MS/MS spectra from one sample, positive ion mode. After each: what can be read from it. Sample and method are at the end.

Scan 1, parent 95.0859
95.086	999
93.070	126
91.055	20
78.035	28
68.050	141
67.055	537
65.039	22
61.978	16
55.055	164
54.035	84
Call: Ion formula C7H11+; adduct and structure open. Confidence 1.00. RT 1010 s.
Peak assignments: m/z 55.055 C4H7+ (C3H4 lost); m/z 65.039 C5H5+ (C2H6 lost); m/z 67.055 C5H7+ (C2H4 lost); m/z 95.086 C7H11+ (precursor)

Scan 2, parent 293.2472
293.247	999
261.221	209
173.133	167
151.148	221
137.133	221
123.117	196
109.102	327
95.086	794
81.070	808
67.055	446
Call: Ion formula C19H33O2+; adduct and structure open. Confidence 1.00. RT 1000 s.
Peak assignments: m/z 67.055 C5H7+; m/z 81.070 C6H9+; m/z 95.086 C7H11+ (C12H22O2 lost); m/z 109.102 C8H13+ (C11H20O2 lost); m/z 123.117 C9H15+ (C10H18O2 lost); m/z 137.133 C10H17+ (C9H16O2 lost); m/z 151.148 C11H19+ (C8H14O2 lost); m/z 261.221 C18H29O+ (CH4O lost); m/z 293.247 C19H33O2+ (precursor)

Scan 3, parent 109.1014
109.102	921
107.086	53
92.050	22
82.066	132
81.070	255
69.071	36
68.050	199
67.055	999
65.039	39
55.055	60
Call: Ion formula C8H13+; adduct and structure open. Confidence 1.00. RT 1012 s.
Peak assignments: m/z 55.055 C4H7+ (C4H6 lost); m/z 67.055 C5H7+ (C3H6 lost); m/z 81.070 C6H9+ (C2H4 lost); m/z 109.102 C8H13+ (precursor)

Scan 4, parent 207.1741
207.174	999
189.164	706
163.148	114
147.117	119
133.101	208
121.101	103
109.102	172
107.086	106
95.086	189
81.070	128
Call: Ion formula C14H23O+; adduct and structure open. Confidence 1.00. RT 1012 s.
Peak assignments: m/z 81.070 C6H9+ (C8H14O lost); m/z 95.086 C7H11+ (C7H12O lost); m/z 107.086 C8H11+ (C6H12O lost); m/z 109.102 C8H13+ (C6H10O lost); m/z 121.101 C9H13+ (C5H10O lost); m/z 133.101 C10H13+ (C4H10O lost); m/z 147.117 C11H15+ (C3H8O lost); m/z 163.148 C12H19+ (C2H4O lost); m/z 189.164 C14H21+ (H2O lost); m/z 207.174 C14H23O+ (precursor)

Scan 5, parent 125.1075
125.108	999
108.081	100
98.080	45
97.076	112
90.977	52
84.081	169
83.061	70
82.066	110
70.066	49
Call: Ion formula C7H13N2+; adduct and structure open. Confidence 0.98. RT 1007 s.
Peak assignments: m/z 70.066 C4H8N+ (C3H5N lost); m/z 82.066 C5H8N+ (C2H5N lost); m/z 83.061 C4H7N2+ (C3H6 lost); m/z 84.081 C5H10N+ (C2H3N lost); m/z 97.076 C5H9N2+ (C2H4 lost); m/z 108.081 C7H10N+ (NH3 lost); m/z 125.108 C7H13N2+ (precursor)

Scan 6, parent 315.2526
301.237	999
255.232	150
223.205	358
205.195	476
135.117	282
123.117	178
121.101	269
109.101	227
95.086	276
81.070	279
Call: Ion C18H35O4+, likely [M+H]+ of C18H34O4; structure open. Confidence 0.98. RT 1015 s.
Peak assignments: m/z 81.070 C6H9+; m/z 95.086 C7H11+; m/z 109.101 C8H13+; m/z 121.101 C9H13+ (C9H22O4 lost); m/z 123.117 C9H15+ (C9H20O4 lost); m/z 135.117 C10H15+ (C8H20O4 lost); m/z 205.195 C15H25+ (C3H10O4 lost); m/z 223.205 C15H27O+ (C3H8O3 lost); m/z 255.232 C16H31O2+ (C2H4O2 lost); m/z 301.237 C17H33O4+ (CH2 lost)

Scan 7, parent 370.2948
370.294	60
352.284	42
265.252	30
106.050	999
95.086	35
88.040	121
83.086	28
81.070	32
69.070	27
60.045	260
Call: Ion formula C21H40NO4+; adduct and structure open. Confidence 1.00. RT 1006 s.
Peak assignments: m/z 60.045 C2H6NO+; m/z 88.040 C3H6NO2+; m/z 106.050 C3H8NO3+; m/z 370.294 C21H40NO4+ (precursor)

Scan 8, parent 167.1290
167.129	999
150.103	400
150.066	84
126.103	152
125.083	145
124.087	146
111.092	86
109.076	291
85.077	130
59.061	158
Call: Ion formula C8H15N4+; adduct and structure open. Confidence 0.99. RT 1016 s.
Peak assignments: m/z 59.061 C2H7N2+ (C6H8N2 lost); m/z 85.077 C4H9N2+ (C4H6N2 lost); m/z 109.076 C6H9N2+ (C2H6N2 lost); m/z 111.092 C6H11N2+ (C2H4N2 lost); m/z 124.087 C6H10N3+ (C2H5N lost); m/z 125.083 C5H9N4+ (C3H6 lost); m/z 126.103 C6H12N3+ (C2H3N lost); m/z 150.103 C8H12N3+ (NH3 lost); m/z 167.129 C8H15N4+ (precursor)

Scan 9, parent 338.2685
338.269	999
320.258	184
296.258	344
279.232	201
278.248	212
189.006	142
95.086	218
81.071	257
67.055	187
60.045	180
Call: Ion formula C20H36NO3+; adduct and structure open. Confidence 1.00. RT 1012 s.
Peak assignments: m/z 60.045 C2H6NO+; m/z 67.055 C5H7+; m/z 81.071 C6H9+; m/z 95.086 C7H11+; m/z 278.248 C18H32NO+ (C2H4O2 lost); m/z 279.232 C18H31O2+ (C2H5NO lost); m/z 296.258 C18H34NO2+ (C2H2O lost); m/z 320.258 C20H34NO2+ (H2O lost); m/z 338.269 C20H36NO3+ (precursor)

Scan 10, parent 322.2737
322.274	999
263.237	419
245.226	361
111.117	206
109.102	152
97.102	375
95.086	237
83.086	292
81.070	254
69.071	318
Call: Ion formula C20H36NO2+; adduct and structure open. Confidence 0.97. RT 1011 s.
Peak assignments: m/z 69.071 C5H9+; m/z 81.070 C6H9+; m/z 83.086 C6H11+; m/z 95.086 C7H11+; m/z 97.102 C7H13+; m/z 109.102 C8H13+; m/z 111.117 C8H15+; m/z 245.226 C18H29+ (C2H7NO2 lost); m/z 263.237 C18H31O+ (C2H5NO lost); m/z 322.274 C20H36NO2+ (precursor)

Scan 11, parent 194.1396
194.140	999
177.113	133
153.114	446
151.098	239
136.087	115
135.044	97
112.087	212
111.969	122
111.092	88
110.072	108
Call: Ion formula C9H16N5+; adduct and structure open. Confidence 1.00. RT 1005 s.
Peak assignments: m/z 110.072 C5H8N3+ (C4H8N2 lost); m/z 111.092 C6H11N2+ (C3H5N3 lost); m/z 112.087 C5H10N3+ (C4H6N2 lost); m/z 136.087 C7H10N3+ (C2H6N2 lost); m/z 151.098 C7H11N4+ (C2H5N lost); m/z 153.114 C7H13N4+ (C2H3N lost); m/z 194.140 C9H16N5+ (precursor)

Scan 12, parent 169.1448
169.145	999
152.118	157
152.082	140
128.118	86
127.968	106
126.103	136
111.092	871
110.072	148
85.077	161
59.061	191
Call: Ion formula C8H17N4+; adduct and structure open. Confidence 0.99. RT 1003 s.
Peak assignments: m/z 59.061 C2H7N2+ (C6H10N2 lost); m/z 85.077 C4H9N2+ (C4H8N2 lost); m/z 110.072 C5H8N3+ (C3H9N lost); m/z 111.092 C6H11N2+ (C2H6N2 lost); m/z 126.103 C6H12N3+ (C2H5N lost); m/z 128.118 C6H14N3+ (C2H3N lost); m/z 152.118 C8H14N3+ (NH3 lost); m/z 169.145 C8H17N4+ (precursor)

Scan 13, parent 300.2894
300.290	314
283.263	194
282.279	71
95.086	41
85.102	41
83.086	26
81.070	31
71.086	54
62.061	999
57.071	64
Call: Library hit: Palmitoylethanolamide; C18H37NO2; [M+H]+; CCCCCCCCCCCCCCCC(=O)NCCO. Chain, branch and double-bond positions are not determined. RT 1009 s.
Peak assignments: m/z 57.071 C4H9+; m/z 62.061 C2H8NO+; m/z 71.086 C5H11+; m/z 81.070 C6H9+; m/z 83.086 C6H11+; m/z 85.102 C6H13+; m/z 95.086 C7H11+; m/z 283.263 C18H35O2+ (NH3 lost); m/z 300.290 C18H38NO2+ (precursor)

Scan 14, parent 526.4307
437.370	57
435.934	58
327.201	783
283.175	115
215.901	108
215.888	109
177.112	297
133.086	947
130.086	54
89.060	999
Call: Ion C27H60NO8+, likely [M+NH4]+ of C27H56O8; structure open. Likely class: Organooxygen compounds. Confidence 0.96. RT 992 s.
Structure candidates for C27H56O8 [M+NH4]+, most likely first: 19% CCCCCCCCCCCCCOCCOCCOCCOCCOCCOCCOCCO; 10% CCCCCCCCCCCC(C)OCCOCCOCCOCCOCCOCCOCCO (in silico); 71% none of these
Peak assignments: m/z 283.175 C12H27O7+; m/z 327.201 C14H31O8+ (C13H29N lost)

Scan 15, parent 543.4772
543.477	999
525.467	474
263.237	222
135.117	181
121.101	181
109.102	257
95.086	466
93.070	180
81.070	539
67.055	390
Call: Ion formula C36H63O3+; adduct and structure open. Confidence 0.97. RT 1012 s.
Peak assignments: m/z 67.055 C5H7+; m/z 81.070 C6H9+; m/z 93.070 C7H9+; m/z 95.086 C7H11+; m/z 109.102 C8H13+; m/z 121.101 C9H13+; m/z 135.117 C10H15+; m/z 525.467 C36H61O2+ (H2O lost); m/z 543.477 C36H63O3+ (precursor)

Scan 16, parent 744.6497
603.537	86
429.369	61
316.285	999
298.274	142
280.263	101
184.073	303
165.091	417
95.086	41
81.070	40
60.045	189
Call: Unknown. RT 1009 s.

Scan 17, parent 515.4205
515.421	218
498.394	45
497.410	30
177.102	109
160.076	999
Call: Ion C32H55N2O3+, likely [M+H]+ of C32H54N2O3; structure open. Confidence 0.98. RT 1021 s.
Peak assignments: m/z 160.076 C10H10NO+; m/z 177.102 C10H13N2O+; m/z 515.421 C32H55N2O3+ (precursor)

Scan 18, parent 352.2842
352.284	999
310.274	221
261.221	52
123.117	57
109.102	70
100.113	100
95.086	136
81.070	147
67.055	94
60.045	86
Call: Ion formula C21H38NO3+; adduct and structure open. Confidence 0.99. RT 999 s.
Peak assignments: m/z 60.045 C2H6NO+; m/z 67.055 C5H7+; m/z 81.070 C6H9+; m/z 95.086 C7H11+; m/z 100.113 C6H14N+; m/z 109.102 C8H13+; m/z 123.117 C9H15+; m/z 261.221 C18H29O+ (C3H9NO2 lost); m/z 310.274 C19H36NO2+ (C2H2O lost); m/z 352.284 C21H38NO3+ (precursor)

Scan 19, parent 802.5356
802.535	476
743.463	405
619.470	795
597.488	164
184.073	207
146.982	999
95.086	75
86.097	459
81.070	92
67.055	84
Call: Lipid PC 36:5 (C44H78NO8P, [M+Na]+); chains and positions are not fixed. Confidence 0.93. RT 1009 s.
Peak assignments: m/z 67.055 C5H7+; m/z 81.070 C6H9+; m/z 86.097 C5H12N+; m/z 95.086 C7H11+; m/z 146.982 C2H5NaO4P+; m/z 743.463 C41H69NaO8P+ (C3H9N lost); m/z 802.535 C44H78NNaO8P+ (precursor)

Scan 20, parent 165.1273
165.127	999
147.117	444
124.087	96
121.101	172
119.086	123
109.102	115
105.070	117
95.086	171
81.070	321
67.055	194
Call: Ion formula C11H17O+; adduct and structure open. Confidence 1.00. RT 1012 s.
Peak assignments: m/z 67.055 C5H7+ (C6H10O lost); m/z 81.070 C6H9+ (C5H8O lost); m/z 95.086 C7H11+ (C4H6O lost); m/z 105.070 C8H9+ (C3H8O lost); m/z 109.102 C8H13+ (C3H4O lost); m/z 119.086 C9H11+ (C2H6O lost); m/z 121.101 C9H13+ (C2H4O lost); m/z 147.117 C11H15+ (H2O lost); m/z 165.127 C11H17O+ (precursor)

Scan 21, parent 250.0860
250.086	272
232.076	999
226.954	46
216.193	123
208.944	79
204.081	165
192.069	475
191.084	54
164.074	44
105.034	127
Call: Ion formula C16H12NO2+; adduct and structure open. Another ion of the same compound would help confirm this. Confidence 0.95. RT 990 s.
Peak assignments: m/z 105.034 C7H5O+ (C9H7NO lost); m/z 204.081 C15H10N+ (CH2O2 lost); m/z 232.076 C16H10NO+ (H2O lost); m/z 250.086 C16H12NO2+ (precursor)

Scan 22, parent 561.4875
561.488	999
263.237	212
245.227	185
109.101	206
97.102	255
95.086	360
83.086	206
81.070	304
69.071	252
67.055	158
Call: Ion formula C36H65O4+; adduct and structure open. Confidence 1.00. RT 1011 s.
Peak assignments: m/z 67.055 C5H7+; m/z 69.071 C5H9+; m/z 81.070 C6H9+; m/z 83.086 C6H11+; m/z 95.086 C7H11+; m/z 97.102 C7H13+; m/z 109.101 C8H13+; m/z 245.227 C18H29+; m/z 561.488 C36H65O4+ (precursor)

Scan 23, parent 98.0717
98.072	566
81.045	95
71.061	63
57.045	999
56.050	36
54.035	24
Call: Ion formula C4H8N3+; adduct and structure open. Confidence 0.99. RT 992 s.
Peak assignments: m/z 57.045 C2H5N2+ (C2H3N lost); m/z 71.061 C3H7N2+ (HCN lost); m/z 81.045 C4H5N2+ (NH3 lost); m/z 98.072 C4H8N3+ (precursor)

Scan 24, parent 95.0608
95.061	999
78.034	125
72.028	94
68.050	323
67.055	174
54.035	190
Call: Ion formula C5H7N2+; adduct and structure open. Confidence 1.00. RT 1004 s.
Peak assignments: m/z 54.035 C3H4N+ (C2H3N lost); m/z 68.050 C4H6N+ (HCN lost); m/z 78.034 C5H4N+ (NH3 lost); m/z 95.061 C5H7N2+ (precursor)

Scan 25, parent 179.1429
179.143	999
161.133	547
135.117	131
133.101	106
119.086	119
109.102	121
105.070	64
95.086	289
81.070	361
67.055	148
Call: Ion formula C12H19O+; adduct and structure open. Confidence 1.00. RT 1010 s.
Peak assignments: m/z 67.055 C5H7+ (C7H12O lost); m/z 81.070 C6H9+ (C6H10O lost); m/z 95.086 C7H11+ (C5H8O lost); m/z 105.070 C8H9+ (C4H10O lost); m/z 109.102 C8H13+ (C4H6O lost); m/z 119.086 C9H11+ (C3H8O lost); m/z 133.101 C10H13+ (C2H6O lost); m/z 135.117 C10H15+ (C2H4O lost); m/z 161.133 C12H17+ (H2O lost); m/z 179.143 C12H19O+ (precursor)

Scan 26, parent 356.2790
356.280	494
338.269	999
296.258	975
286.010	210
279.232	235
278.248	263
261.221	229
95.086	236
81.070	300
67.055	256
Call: Ion formula C20H38NO4+; adduct and structure open. Confidence 0.99. RT 1014 s.
Peak assignments: m/z 67.055 C5H7+; m/z 81.070 C6H9+; m/z 95.086 C7H11+; m/z 261.221 C18H29O+ (C2H9NO3 lost); m/z 278.248 C18H32NO+ (C2H6O3 lost); m/z 279.232 C18H31O2+ (C2H7NO2 lost); m/z 296.258 C18H34NO2+ (C2H4O2 lost); m/z 338.269 C20H36NO3+ (H2O lost); m/z 356.280 C20H38NO4+ (precursor)

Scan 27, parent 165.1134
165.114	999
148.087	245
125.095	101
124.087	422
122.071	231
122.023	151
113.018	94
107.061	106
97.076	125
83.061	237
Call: Ion formula C8H13N4+; adduct and structure open. Confidence 1.00. RT 1007 s.
Peak assignments: m/z 83.061 C4H7N2+ (C4H6N2 lost); m/z 97.076 C5H9N2+ (C3H4N2 lost); m/z 107.061 C6H7N2+ (C2H6N2 lost); m/z 122.071 C6H8N3+ (C2H5N lost); m/z 124.087 C6H10N3+ (C2H3N lost); m/z 148.087 C8H10N3+ (NH3 lost); m/z 165.114 C8H13N4+ (precursor)

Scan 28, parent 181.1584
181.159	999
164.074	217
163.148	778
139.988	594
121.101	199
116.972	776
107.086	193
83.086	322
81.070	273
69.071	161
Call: Ion formula C12H21O+; adduct and structure open. Confidence 1.00. RT 1013 s.
Peak assignments: m/z 69.071 C5H9+ (C7H12O lost); m/z 81.070 C6H9+ (C6H12O lost); m/z 83.086 C6H11+ (C6H10O lost); m/z 107.086 C8H11+ (C4H10O lost); m/z 121.101 C9H13+ (C3H8O lost); m/z 163.148 C12H19+ (H2O lost); m/z 181.159 C12H21O+ (precursor)

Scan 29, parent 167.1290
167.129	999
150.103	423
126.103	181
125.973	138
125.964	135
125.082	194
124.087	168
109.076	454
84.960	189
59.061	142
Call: Ion formula C8H15N4+; adduct and structure open. Confidence 1.00. RT 994 s.
Peak assignments: m/z 59.061 C2H7N2+ (C6H8N2 lost); m/z 109.076 C6H9N2+ (C2H6N2 lost); m/z 124.087 C6H10N3+ (C2H5N lost); m/z 125.082 C5H9N4+ (C3H6 lost); m/z 126.103 C6H12N3+ (C2H3N lost); m/z 150.103 C8H12N3+ (NH3 lost); m/z 167.129 C8H15N4+ (precursor)

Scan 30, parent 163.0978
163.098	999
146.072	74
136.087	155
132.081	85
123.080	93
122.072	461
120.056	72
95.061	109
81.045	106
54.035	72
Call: Ion formula C8H11N4+; adduct and structure open. Confidence 1.00. RT 1007 s.
Peak assignments: m/z 54.035 C3H4N+ (C5H7N3 lost); m/z 81.045 C4H5N2+ (C4H6N2 lost); m/z 95.061 C5H7N2+ (C3H4N2 lost); m/z 120.056 C6H6N3+ (C2H5N lost); m/z 122.072 C6H8N3+ (C2H3N lost); m/z 123.080 C6H9N3+•; m/z 136.087 C7H10N3+ (HCN lost); m/z 146.072 C8H8N3+ (NH3 lost); m/z 163.098 C8H11N4+ (precursor)

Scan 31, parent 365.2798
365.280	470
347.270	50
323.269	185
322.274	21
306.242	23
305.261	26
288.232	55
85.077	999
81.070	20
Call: Ion formula C21H37N2O3+; adduct and structure open. Confidence 0.97. RT 1012 s.
Peak assignments: m/z 85.077 C4H9N2+; m/z 288.232 C19H30NO+ (C2H7NO2 lost); m/z 347.270 C21H35N2O2+ (H2O lost); m/z 365.280 C21H37N2O3+ (precursor)

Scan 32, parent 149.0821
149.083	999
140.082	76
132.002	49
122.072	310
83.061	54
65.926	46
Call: Ion C7H9N4+, likely [M+H]+ of C7H8N4; structure open. Confidence 0.90. RT 1020 s.
Peak assignments: m/z 83.061 C4H7N2+ (C3H2N2 lost); m/z 122.072 C6H8N3+ (HCN lost); m/z 149.083 C7H9N4+ (precursor)

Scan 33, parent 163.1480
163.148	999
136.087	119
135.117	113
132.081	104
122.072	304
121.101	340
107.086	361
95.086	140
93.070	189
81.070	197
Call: Ion formula C12H19+; adduct and structure open. Possibly formed in the source. Confidence 1.00. RT 1013 s.
Peak assignments: m/z 81.070 C6H9+ (C6H10 lost); m/z 93.070 C7H9+ (C5H10 lost); m/z 95.086 C7H11+ (C5H8 lost); m/z 107.086 C8H11+ (C4H8 lost); m/z 121.101 C9H13+ (C3H6 lost); m/z 135.117 C10H15+ (C2H4 lost); m/z 163.148 C12H19+ (precursor)

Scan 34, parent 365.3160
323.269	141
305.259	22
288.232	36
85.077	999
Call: Ion formula C22H41N2O2+; adduct and structure open. Confidence 0.98. RT 1009 s.
Peak assignments: m/z 85.077 C4H9N2+

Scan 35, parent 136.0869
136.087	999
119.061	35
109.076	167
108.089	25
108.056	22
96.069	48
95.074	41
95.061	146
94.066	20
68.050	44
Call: Ion formula C7H10N3+; adduct and structure open. Confidence 1.00. RT 1014 s.
Peak assignments: m/z 68.050 C4H6N+ (C3H4N2 lost); m/z 94.066 C6H8N+ (CH2N2 lost); m/z 95.061 C5H7N2+ (C2H3N lost); m/z 108.056 C5H6N3+ (C2H4 lost); m/z 109.076 C6H9N2+ (HCN lost); m/z 119.061 C7H7N2+ (NH3 lost); m/z 136.087 C7H10N3+ (precursor)

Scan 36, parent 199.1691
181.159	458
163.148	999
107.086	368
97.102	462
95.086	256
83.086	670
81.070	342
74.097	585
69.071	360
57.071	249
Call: Ion formula C12H23O2+; adduct and structure open. Confidence 1.00. RT 1012 s.
Structure candidates, most likely first: 30% 5-Dodecanolide, CCCCCCCC1CCCC(=O)O1 as [M+H]+; 3% 3-hydroxylauric acid, CCCCCCCCCC(O)CC(=O)O as [M+H-H2O]+; 67% none of these
Peak assignments: m/z 57.071 C4H9+ (C8H14O2 lost); m/z 69.071 C5H9+ (C7H14O2 lost); m/z 81.070 C6H9+ (C6H14O2 lost); m/z 83.086 C6H11+ (C6H12O2 lost); m/z 95.086 C7H11+ (C5H12O2 lost); m/z 97.102 C7H13+ (C5H10O2 lost); m/z 107.086 C8H11+ (C4H12O2 lost); m/z 163.148 C12H19+ (2 H2O lost); m/z 181.159 C12H21O+ (H2O lost)

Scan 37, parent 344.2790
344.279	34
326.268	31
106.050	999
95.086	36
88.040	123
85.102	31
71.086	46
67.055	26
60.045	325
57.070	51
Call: [M+H]+ of Ser-C16:0 (C19H37NO4); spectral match. C(CCCCCCCCCCCC)CCC(=O)NC(CO)C(=O)O The spectrum does not place double bonds or branches. RT 995 s.
Peak assignments: m/z 57.070 C4H9+; m/z 60.045 C2H6NO+; m/z 67.055 C5H7+; m/z 71.086 C5H11+; m/z 85.102 C6H13+; m/z 88.040 C3H6NO2+; m/z 95.086 C7H11+; m/z 106.050 C3H8NO3+; m/z 344.279 C19H38NO4+ (precursor)

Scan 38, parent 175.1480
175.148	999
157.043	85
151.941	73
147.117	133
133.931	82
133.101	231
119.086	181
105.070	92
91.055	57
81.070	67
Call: Ion formula C13H19+; adduct and structure open. Confidence 1.00. RT 1012 s.
Peak assignments: m/z 81.070 C6H9+ (C7H10 lost); m/z 91.055 C7H7+ (C6H12 lost); m/z 105.070 C8H9+ (C5H10 lost); m/z 119.086 C9H11+ (C4H8 lost); m/z 133.101 C10H13+ (C3H6 lost); m/z 147.117 C11H15+ (C2H4 lost); m/z 175.148 C13H19+ (precursor)

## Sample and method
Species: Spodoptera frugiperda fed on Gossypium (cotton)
Instrument: Q Exactive
Preparation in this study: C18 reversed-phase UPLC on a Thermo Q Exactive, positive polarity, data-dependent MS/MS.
Sample metadata: material: larval faeces; method: C18 reversed phase UPLC, positive mode, Q Exactive
Dataset: Massive Cotton pos gutcontent faeces
